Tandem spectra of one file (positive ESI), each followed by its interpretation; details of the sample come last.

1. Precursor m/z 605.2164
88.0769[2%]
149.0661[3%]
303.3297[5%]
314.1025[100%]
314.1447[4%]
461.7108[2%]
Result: Composition C30H36Cl2N6NaO2+; not identified further. This ion alone may not settle the call. Retention 4.2 min.
Annotated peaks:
- 314.1025 C15H18ClN3NaO+

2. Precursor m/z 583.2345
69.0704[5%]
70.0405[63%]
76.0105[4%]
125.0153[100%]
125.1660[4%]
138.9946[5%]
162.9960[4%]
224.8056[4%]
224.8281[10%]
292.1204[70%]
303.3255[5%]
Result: Composition C30H37Cl2N6O2+; not identified further. Likely class: Benzene and substituted derivatives. Retention 4.2 min.
Annotated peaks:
- 69.0704 C5H9+
- 125.0153 C7H6Cl+
- 138.9946 C7H4ClO+

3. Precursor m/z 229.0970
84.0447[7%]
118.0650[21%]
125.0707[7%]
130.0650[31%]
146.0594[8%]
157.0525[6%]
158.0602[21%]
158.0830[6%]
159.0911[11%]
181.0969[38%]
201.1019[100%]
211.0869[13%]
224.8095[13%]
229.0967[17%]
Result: Composition C13H13N2O2+; not identified further. Retention 4.1 min.
Annotated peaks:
- 84.0447 C4H6NO+ (loss of C9H7NO)
- 118.0650 C8H8N+ (loss of C5H5NO2)
- 125.0707 C6H9N2O+ (loss of C7H4O)
- 130.0650 C9H8N+ (loss of C4H5NO2)
- 146.0594 C9H8NO+ (loss of C4H5NO)
- 158.0602 C10H8NO+ (loss of C3H5NO)
- 159.0911 C10H11N2+ (loss of C3H2O2)
- 201.1019 C12H13N2O+ (loss of CO)
- 211.0869 C13H11N2O+ (loss of H2O)
- 229.0967 C13H13N2O2+ precursor

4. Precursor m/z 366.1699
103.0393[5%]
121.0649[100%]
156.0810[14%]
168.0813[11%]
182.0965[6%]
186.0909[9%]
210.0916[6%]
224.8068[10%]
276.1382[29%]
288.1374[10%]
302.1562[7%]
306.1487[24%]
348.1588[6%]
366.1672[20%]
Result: Composition C22H24NO4+; not identified further. Retention 4.1 min.
Annotated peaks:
- 103.0393 C4H7O3+
- 121.0649 C8H9O+
- 156.0810 C11H10N+
- 168.0813 C12H10N+ (loss of C10H14O4)
- 182.0965 C13H12N+ (loss of C9H12O4)
- 186.0909 C12H12NO+ (loss of C10H12O3)
- 210.0916 C14H12NO+ (loss of C8H12O3)
- 276.1382 C19H18NO+ (loss of C3H6O3)
- 306.1487 C20H20NO2+ (loss of C2H4O2)
- 348.1588 C22H22NO3+ (loss of H2O)
- 366.1672 C22H24NO4+ precursor

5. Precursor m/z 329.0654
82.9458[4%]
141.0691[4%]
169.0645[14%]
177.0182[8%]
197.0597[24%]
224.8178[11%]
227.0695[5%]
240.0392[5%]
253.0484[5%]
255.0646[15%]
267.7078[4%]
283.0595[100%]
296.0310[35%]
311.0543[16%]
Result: C17H13O7+; most likely C17H12O7 as [M+H]+. No structure assigned. Retention 4.2 min.
Annotated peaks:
- 169.0645 C12H9O+ (loss of C5H4O6)
- 177.0182 C9H5O4+ (loss of C8H8O3)
- 197.0597 C13H9O2+ (loss of C4H4O5)
- 227.0695 C14H11O3+ (loss of C3H2O4)
- 255.0646 C15H11O4+ (loss of C2H2O3)
- 283.0595 C16H11O5+ (loss of CH2O2)
- 311.0543 C17H11O6+ (loss of H2O)

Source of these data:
Organism: Escherichia coli
MS platform: Q Exactive HF
Preparation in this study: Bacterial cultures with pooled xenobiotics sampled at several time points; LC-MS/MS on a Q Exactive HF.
Method: Q Exactive HF
Time: time point 3
Project: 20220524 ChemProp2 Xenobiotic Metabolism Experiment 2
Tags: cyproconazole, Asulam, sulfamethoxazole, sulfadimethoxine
